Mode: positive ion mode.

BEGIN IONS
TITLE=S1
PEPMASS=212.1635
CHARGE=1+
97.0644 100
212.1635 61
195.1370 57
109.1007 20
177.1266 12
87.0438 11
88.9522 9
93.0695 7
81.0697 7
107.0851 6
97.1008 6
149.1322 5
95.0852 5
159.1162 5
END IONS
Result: The ion is C12H22NO2+. (p = 0.99). It comes off at 4.5 min.
Peaks:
- 81.0697 = C6H9+
- 87.0438 = C4H7O2+
- 93.0695 = C7H9+
- 95.0852 = C7H11+
- 97.0644 = C6H9O+
- 97.1008 = C7H13+
- 107.0851 = C8H11+
- 109.1007 = C8H13+
- 149.1322 = C11H17+ (loss of CH5NO2)
- 159.1162 = C12H15+ (loss of 2 H2O + NH3)
- 177.1266 = C12H17O+ (loss of H2O + NH3)
- 195.1370 = C12H19O2+ (loss of NH3)
- 212.1635 = precursor

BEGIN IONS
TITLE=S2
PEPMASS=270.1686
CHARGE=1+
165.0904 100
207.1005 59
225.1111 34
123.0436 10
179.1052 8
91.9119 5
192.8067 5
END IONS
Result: Likely formula C14H20O4 ([M+NH4]+, ion C14H24NO4+). (p = 0.97). It comes off at 4.4 min.
Peaks:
- 123.0436 = C7H7O2+
- 165.0904 = C10H13O2+
- 179.1052 = C11H15O2+ (loss of C3H9NO2)
- 207.1005 = C12H15O3+ (loss of C2H9NO)
- 225.1111 = C12H17O4+ (loss of C2H7N)

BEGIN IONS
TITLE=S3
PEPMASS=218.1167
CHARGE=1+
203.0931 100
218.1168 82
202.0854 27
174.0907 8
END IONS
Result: The ion is C13H16NO2+. (p = 1.00). It comes off at 4.5 min.
Peaks:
- 174.0907 = C11H12NO+ (loss of C2H4O)
- 202.0854 = C12H12NO2+ (loss of CH4)
- 203.0931 = C12H13NO2+•
- 218.1168 = precursor
Chance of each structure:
- 0.09 6,7-dimethoxy-1,2-dimethylisoquinolin-2-ium, COc1cc2cc[n+](C)c(C)c2cc1OC as [M]+
- 0.07 6,7-dimethoxy-1,3-dimethylisoquinoline, COc1cc2cc(C)nc(C)c2cc1OC as [M+H]+
- 0.84 other

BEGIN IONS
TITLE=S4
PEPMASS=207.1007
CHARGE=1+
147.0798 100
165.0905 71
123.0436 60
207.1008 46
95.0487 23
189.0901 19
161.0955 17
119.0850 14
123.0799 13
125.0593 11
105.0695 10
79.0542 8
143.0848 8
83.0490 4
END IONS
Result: The ion is C12H15O3+. (p = 1.00) Co-elutes with S2, which gives this ion as a fragment: possibly formed in the source. It comes off at 4.4 min.
Peaks:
- 79.0542 = C6H7+
- 83.0490 = C5H7O+
- 95.0487 = C6H7O+
- 105.0695 = C8H9+
- 119.0850 = C9H11+ (loss of C3H4O3)
- 123.0436 = C7H7O2+ (loss of C5H8O)
- 123.0799 = C8H11O+ (loss of C4H4O2)
- 125.0593 = C7H9O2+ (loss of C5H6O)
- 143.0848 = C11H11+ (loss of CH2O2 + H2O)
- 147.0798 = C10H11O+ (loss of C2H4O2)
- 161.0955 = C11H13O+ (loss of CH2O2)
- 165.0905 = C10H13O2+ (loss of C2H2O)
- 189.0901 = C12H13O2+ (loss of H2O)
- 207.1008 = precursor

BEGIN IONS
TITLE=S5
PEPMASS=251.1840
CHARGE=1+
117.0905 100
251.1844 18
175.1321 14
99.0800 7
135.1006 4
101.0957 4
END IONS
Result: Likely formula C12H26O5 ([M+H]+, ion C12H27O5+). Likely class: Organooxygen compounds. (p = 1.00). It comes off at 4.5 min.
Peaks:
- 99.0800 = C6H11O+
- 117.0905 = C6H13O2+
- 135.1006 = C6H15O3+
- 175.1321 = C9H19O3+ (loss of C3H8O2)
- 251.1844 = precursor
Chance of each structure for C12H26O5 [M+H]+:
- 0.29 CC(O)COCC(C)OC(C)COCC(C)O
- 0.18 Tetrapropylene glycol, CC(O)COC(C)COC(C)COC(C)CO
- 0.17 CC(O)COC(C)COCC(C)OCC(C)O
- 0.09 1-[2-[2-(2-hydroxypropoxy)propoxy]propoxy]propan-2-ol, CC(O)COCC(C)OCC(C)OCC(C)O
- 0.09 3-[3-[3-(3-hydroxypropoxy)propoxy]propoxy]propan-1-ol, OCCCOCCCOCCCOCCCO
- 0.18 other

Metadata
Source given for the study: environmental samples
MS platform: Q Exactive
Study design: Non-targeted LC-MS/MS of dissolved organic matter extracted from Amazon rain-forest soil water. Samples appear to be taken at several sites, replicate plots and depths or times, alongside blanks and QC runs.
Sample: material: soil dissolved organic matter; extract: solid phase extraction (PPL), methanol; method: C18 reverse phase, positive mode, Q Exactive; setting: Amazon rain-forest soil
Title: Soil DOM
Keywords: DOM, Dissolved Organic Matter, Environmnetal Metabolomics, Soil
